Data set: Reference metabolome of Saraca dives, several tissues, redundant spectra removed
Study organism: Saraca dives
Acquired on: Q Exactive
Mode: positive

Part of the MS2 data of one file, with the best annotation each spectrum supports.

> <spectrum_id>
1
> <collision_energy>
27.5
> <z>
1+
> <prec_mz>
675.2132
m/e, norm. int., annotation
85.0291, 69, C4H5O2+
123.0442, 101, C7H7O2+
135.0444, 48, C8H7O2+
139.0390, 999, C7H7O3+
151.0390, 196, C8H7O3+
163.0392, 205, C9H7O3+
177.0551, 54, C10H9O3+
181.0496, 275, C9H9O4+
183.0656, 58, C9H11O4+
205.0496, 121, C11H9O4+
283.0811, 114, C13H15O7+
333.0971, 187, C17H17O7+
351.1075, 140, C17H19O8+
375.1078, 48, C19H19O8+
$$$$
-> C29H39O18+; most likely C29H38O18 as [M+H]+. No structure assigned. (p = 0.72)

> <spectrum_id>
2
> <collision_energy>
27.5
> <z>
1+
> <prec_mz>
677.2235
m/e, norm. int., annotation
123.0443, 492, C7H7O2+
127.0393, 171, C6H7O3+
135.0443, 542, C8H7O2+
139.0391, 999, C7H7O3+
163.0391, 606, C9H7O3+
165.0549, 207, C9H9O3+
181.0860, 383, C10H13O3+
283.0603, 199, C16H11O5+
343.1177, 393, C19H19O6+
355.1178, 232, C20H19O6+
369.1339, 187, C21H21O6+
387.1437, 189, C21H23O7+
463.1388, 171, C26H23O8+
507.1654, 195, C28H27O9+
$$$$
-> C36H37O13+; most likely C36H36O13 as [M+H]+. No structure assigned. (p = 0.93)

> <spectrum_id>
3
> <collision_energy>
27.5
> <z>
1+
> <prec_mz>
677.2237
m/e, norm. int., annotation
123.0444, 354, C7H7O2+
127.0393, 440, C6H7O3+
135.0443, 512, C8H7O2+
139.0391, 999, C7H7O3+
163.0392, 684, C9H7O3+
165.0550, 190, C9H9O3+
181.0861, 740, C10H13O3+
225.1123, 410, C12H17O4+
283.0608, 167, C16H11O5+
325.1079, 172, C19H17O5+
327.0872, 165, C18H15O6+
343.1178, 708, C19H19O6+
369.1339, 238, C21H21O6+
387.1443, 513, C21H23O7+
$$$$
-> C36H37O13+; most likely C36H36O13 as [M+H]+. No structure assigned. (p = 0.94)

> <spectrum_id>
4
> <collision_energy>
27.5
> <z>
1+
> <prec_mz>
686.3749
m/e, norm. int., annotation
67.0551, 267, C5H7+
79.0550, 397, C6H7+
81.0706, 224, C6H9+
91.0548, 220, C7H7+
93.0705, 409, C7H9+
95.0861, 252, C7H11+
107.0860, 208, C8H11+
135.1170, 296, C10H15+
145.1013, 183, C11H13+
163.1119, 361, C11H15O+
227.1279, 367, C12H19O4+
281.1749, 628, C16H25O4+
283.1541, 300, C15H23O5+
489.2851, 999, C28H41O7+
$$$$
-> C34H56NO13+; most likely C34H52O13 as [M+NH4]+. No structure assigned. (p = 0.91)

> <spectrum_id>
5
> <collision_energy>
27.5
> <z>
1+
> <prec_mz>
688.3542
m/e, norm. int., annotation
67.0551, 121, C5H7+
79.0549, 214, C6H7+
81.0706, 158, C6H9+
93.0705, 333, C7H9+
95.0861, 331, C7H11+
107.0860, 288, C8H11+
121.1015, 131, C9H13+
135.1170, 535, C10H15+
145.1013, 280, C11H13+
163.1119, 719, C11H15O+
181.1223, 139, C11H17O2+
227.1279, 796, C12H19O4+
283.1541, 914, C15H23O5+
491.2643, 999, C27H39O8+
$$$$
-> C33H54NO14+; most likely C33H50O14 as [M+NH4]+. No structure assigned. (p = 0.93)

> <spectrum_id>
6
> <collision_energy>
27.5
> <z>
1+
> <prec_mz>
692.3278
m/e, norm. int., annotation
91.0548, 33, 
103.0547, 31, 
105.0704, 31, 
106.0418, 51, 
121.0651, 81, C8H9O+
123.0442, 42, C7H7O2+
149.0598, 135, C9H9O2+
151.0753, 32, 
167.0704, 999, C9H11O3+
177.0548, 56, C10H9O3+
181.0860, 129, C10H13O3+
193.0862, 125, C11H13O3+
209.0809, 135, C11H13O4+
211.0966, 527, C11H15O4+
$$$$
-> C35H50NO13+; most likely C35H46O13 as [M+NH4]+. No structure assigned. (p = 0.95)

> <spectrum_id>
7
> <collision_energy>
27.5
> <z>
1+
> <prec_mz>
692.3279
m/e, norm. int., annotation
91.0548, 39, 
105.0704, 32, 
106.0417, 58, 
107.0495, 32, 
121.0650, 88, C8H9O+
123.0442, 42, C7H7O2+
149.0598, 124, C9H9O2+
151.0754, 34, 
167.0703, 999, C9H11O3+
177.0547, 59, C10H9O3+
181.0859, 124, C10H13O3+
193.0861, 124, C11H13O3+
209.0809, 142, C11H13O4+
211.0965, 530, C11H15O4+
$$$$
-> C35H50NO13+; most likely C35H46O13 as [M+NH4]+. No structure assigned. (p = 0.94)

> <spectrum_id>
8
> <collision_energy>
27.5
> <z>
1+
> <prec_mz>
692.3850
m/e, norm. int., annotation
55.0551, 345, C4H7+
67.0551, 999, C5H7+
79.0549, 404, C6H7+
81.0706, 788, C6H9+
83.0862, 211, C6H11+
91.0549, 263, C7H7+
93.0705, 488, C7H9+
95.0860, 228, C7H11+
107.0860, 256, C8H11+
109.1016, 513, C8H13+
229.1436, 465, C12H21O4+
269.1749, 684, C15H25O4+
423.2746, 383, C24H39O6+
495.2953, 648, C27H43O8+
$$$$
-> C33H58NO14+; most likely C33H54O14 as [M+NH4]+. No structure assigned. (p = 0.95)

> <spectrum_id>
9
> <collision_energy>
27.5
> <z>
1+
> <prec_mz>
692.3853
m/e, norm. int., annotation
55.0551, 382, C4H7+
67.0551, 999, C5H7+
79.0550, 391, C6H7+
81.0707, 701, C6H9+
83.0863, 213, C6H11+
91.0549, 287, C7H7+
93.0705, 394, C7H9+
95.0862, 224, C7H11+
107.0861, 278, C8H11+
109.1017, 487, C8H13+
229.1438, 452, C12H21O4+
269.1750, 505, C15H25O4+
423.2747, 249, C24H39O6+
495.2959, 482, C27H43O8+
$$$$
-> C33H58NO14+; most likely C33H54O14 as [M+NH4]+. No structure assigned. (p = 0.95)

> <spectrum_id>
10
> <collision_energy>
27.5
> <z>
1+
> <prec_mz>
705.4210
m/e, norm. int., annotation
55.0552, 423, C4H7+
67.0551, 787, C5H7+
79.0550, 659, C6H7+
81.0342, 800, C5H5O+
81.0706, 775, C6H9+
91.0548, 644, C7H7+
93.0705, 632, C7H9+
95.0861, 400, C7H11+
105.0704, 702, C8H9+
107.0861, 385, C8H11+
119.0860, 481, C9H11+
131.0858, 450, C10H11+
145.1013, 322, C11H13+
543.3683, 999, C33H51O6+
$$$$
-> Ion formula C39H61O11+; adduct and structure open. (p = 0.96)

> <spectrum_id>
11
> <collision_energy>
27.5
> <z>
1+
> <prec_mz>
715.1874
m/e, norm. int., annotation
107.0497, 27, 
111.0445, 34, 
119.0496, 64, C8H7O+
123.0444, 560, C7H7O2+
139.0391, 999, C7H7O3+
147.0441, 203, C9H7O2+
151.0393, 35, 
161.0598, 64, C10H9O2+
163.0388, 40, C9H7O3+
165.0550, 150, C9H9O3+
179.0704, 26, 
207.0654, 113, C11H11O4+
273.0757, 29, 
291.0865, 394, C15H15O6+
$$$$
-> Best ion formula, uncertain: C34H35O17+. (p = 0.57)

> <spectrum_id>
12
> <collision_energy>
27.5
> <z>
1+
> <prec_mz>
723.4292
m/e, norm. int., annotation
57.0708, 36, C4H9+
61.0293, 37, C2H5O2+
67.0551, 41, C5H7+
71.0864, 33, C5H11+
81.0705, 46, C6H9+
85.0290, 32, C4H5O2+
93.0705, 39, C7H9+
95.0861, 48, C7H11+
163.1120, 39, C11H15O+
249.1100, 86, C12H18NaO4+
467.1891, 111, C21H32NaO10+
497.3090, 61, C25H46NaO8+
611.4695, 53, 
723.4288, 999, C37H64NaO12+ (precursor)
$$$$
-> C37H64NaO12+; most likely C37H64O12 as [M+Na]+. No structure assigned. (p = 0.94)

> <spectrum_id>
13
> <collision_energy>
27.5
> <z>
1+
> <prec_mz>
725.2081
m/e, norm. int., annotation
107.0496, 999, C7H7O+
119.0495, 628, C8H7O+
123.0443, 465, C7H7O2+
139.0391, 450, C7H7O3+
147.0442, 662, C9H7O2+
151.0390, 255, C8H7O3+
167.0342, 165, C8H7O4+
191.0340, 177, C10H7O4+
231.0653, 487, C13H11O4+
255.0653, 230, C15H11O4+
273.0759, 872, C15H13O5+
275.0553, 208, C14H11O6+
285.0758, 251, C16H13O5+
287.0553, 223, C15H11O6+
$$$$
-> C36H37O16+; most likely C36H36O16 as [M+H]+. No structure assigned. (p = 0.96).
Structure candidates for C36H36O16 [M+H]+, most likely first: OCC1OC(OC2Cc3c(O)cc(O)c(C4c5c(O)cc(O)cc5OC(c5ccc(O)cc5)C4O)c3OC2c2ccc(O)c(O)c2)C(O)C(O)C1O (9%) | OCC1OC(OC2C(c3ccc(O)cc3)Oc3cc(O)cc(O)c3C2c2c(O)cc(O)c3c2OC(c2ccc(O)c(O)c2)C(O)C3)C(O)C(O)C1O (4%) | something else (87%)

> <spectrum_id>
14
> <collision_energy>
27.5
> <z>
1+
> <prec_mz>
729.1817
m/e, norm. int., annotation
123.0443, 832, C7H7O2+
127.0392, 999, C6H7O3+
135.0442, 370, C8H7O2+
139.0391, 490, C7H7O3+
151.0391, 490, C8H7O3+
163.0391, 395, C9H7O3+
191.0338, 119, C10H7O4+
203.0340, 137, C11H7O4+
247.0603, 234, C13H11O5+
271.0602, 212, C15H11O5+
275.0552, 140, C14H11O6+
287.0550, 267, C15H11O6+
301.0707, 134, C16H13O6+
409.0920, 255, C22H17O8+
$$$$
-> C38H33O15+; most likely C38H32O15 as [M+H]+. No structure assigned. (p = 0.94)

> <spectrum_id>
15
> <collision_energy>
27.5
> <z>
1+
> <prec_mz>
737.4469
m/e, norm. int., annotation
55.0551, 430, C4H7+
67.0551, 668, C5H7+
79.0549, 530, C6H7+
81.0706, 629, C6H9+
91.0549, 506, C7H7+
93.0706, 544, C7H9+
95.0861, 435, C7H11+
105.0704, 449, C8H9+
119.0860, 333, C9H11+
131.0858, 363, C10H11+
517.3528, 306, C31H49O6+
525.3580, 863, C33H49O5+
543.3689, 999, C33H51O6+
575.3947, 336, C34H55O7+
$$$$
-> Ion formula C40H65O12+; adduct and structure open. (p = 0.95)

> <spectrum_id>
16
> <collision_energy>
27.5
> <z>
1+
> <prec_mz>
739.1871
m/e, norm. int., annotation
71.0499, 337, C4H7O+
85.0291, 296, C4H5O2+
123.0443, 311, C7H7O2+
127.0392, 999, C6H7O3+
135.0443, 409, C8H7O2+
139.0390, 158, C7H7O3+
153.0183, 221, C7H5O4+
163.0392, 400, C9H7O3+
205.0136, 141, 
247.0603, 319, C13H11O5+
271.0600, 192, C15H11O5+
289.0705, 330, C15H13O6+
423.0712, 214, C22H15O9+
441.0814, 174, C22H17O10+
$$$$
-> C36H35O17+; most likely C36H34O17 as [M+H]+. No structure assigned. (p = 0.97).
Structure candidates for C36H34O17 [M+H]+, most likely first: CC1OC(OC2C(=O)c3c(O)cc(O)c(C4c5c(O)cc(O)cc5OC(c5ccc(O)c(O)c5)C4O)c3OC2c2ccc(O)c(O)c2)C(O)C(O)C1O (in silico) (9%) | CC1OC(OC2C(c3ccc(O)c(O)c3)Oc3cc(O)cc(O)c3C2c2c(O)cc(O)c3c2OC(c2ccc(O)c(O)c2)C(O)C3=O)C(O)C(O)C1O (in silico) (4%) | something else (87%)

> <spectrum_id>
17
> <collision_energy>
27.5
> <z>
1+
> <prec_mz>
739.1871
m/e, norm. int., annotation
71.0499, 337, C4H7O+
85.0291, 296, C4H5O2+
123.0443, 311, C7H7O2+
127.0392, 999, C6H7O3+
135.0443, 409, C8H7O2+
139.0390, 158, C7H7O3+
153.0183, 221, C7H5O4+
163.0392, 400, C9H7O3+
205.0136, 141, 
247.0603, 319, C13H11O5+
271.0600, 192, C15H11O5+
289.0705, 330, C15H13O6+
423.0712, 214, C22H15O9+
441.0814, 174, C22H17O10+
$$$$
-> C36H35O17+; most likely C36H34O17 as [M+H]+. No structure assigned. (p = 0.97).
Structure candidates for C36H34O17 [M+H]+, most likely first: CC1OC(OC2C(=O)c3c(O)cc(O)c(C4c5c(O)cc(O)cc5OC(c5ccc(O)c(O)c5)C4O)c3OC2c2ccc(O)c(O)c2)C(O)C(O)C1O (in silico) (9%) | CC1OC(OC2C(c3ccc(O)c(O)c3)Oc3cc(O)cc(O)c3C2c2c(O)cc(O)c3c2OC(c2ccc(O)c(O)c2)C(O)C3=O)C(O)C(O)C1O (in silico) (4%) | something else (87%)

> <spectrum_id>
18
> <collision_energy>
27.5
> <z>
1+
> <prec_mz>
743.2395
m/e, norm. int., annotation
69.0344, 458, C4H5O+
71.0500, 840, C4H7O+
85.0291, 999, C4H5O2+
111.0445, 222, C6H7O2+
123.0445, 398, C7H7O2+
129.0549, 269, C6H9O3+
135.0444, 263, C8H7O2+
219.0287, 234, C11H7O5+
261.0398, 250, C13H9O6+
305.0654, 286, C15H13O7+
323.0777, 238, C15H15O8+
391.1030, 369, C19H19O9+
409.1154, 251, 
451.1225, 273, 
$$$$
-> C33H43O19+; most likely C33H42O19 as [M+H]+. No structure assigned. Class: Flavonoids. (p = 0.98)

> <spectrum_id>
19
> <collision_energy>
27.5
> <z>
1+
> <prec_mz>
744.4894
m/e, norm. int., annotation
67.0551, 276, C5H7+
69.0707, 280, C5H9+
79.0550, 269, C6H7+
81.0706, 337, C6H9+
93.0705, 408, C7H9+
95.0862, 501, C7H11+
107.0860, 307, C8H11+
135.1170, 522, C10H15+
145.1014, 256, C11H13+
163.1119, 545, C11H15O+
227.1280, 683, C12H19O4+
283.1541, 954, C15H23O5+
339.2896, 971, C21H39O3+
547.4001, 999, C33H55O6+
$$$$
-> C39H70NO12+; most likely C39H66O12 as [M+NH4]+. No structure assigned. (p = 0.93)

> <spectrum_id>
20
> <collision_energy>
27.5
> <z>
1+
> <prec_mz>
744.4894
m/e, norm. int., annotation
67.0551, 307, C5H7+
69.0707, 316, C5H9+
79.0549, 256, C6H7+
81.0706, 324, C6H9+
93.0704, 368, C7H9+
95.0861, 499, C7H11+
107.0860, 314, C8H11+
135.1170, 539, C10H15+
145.1012, 264, C11H13+
163.1118, 598, C11H15O+
227.1279, 737, C12H19O4+
283.1541, 993, C15H23O5+
339.2895, 999, C21H39O3+
547.3995, 941, C33H55O6+
$$$$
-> C39H70NO12+; most likely C39H66O12 as [M+NH4]+. No structure assigned. (p = 0.93)
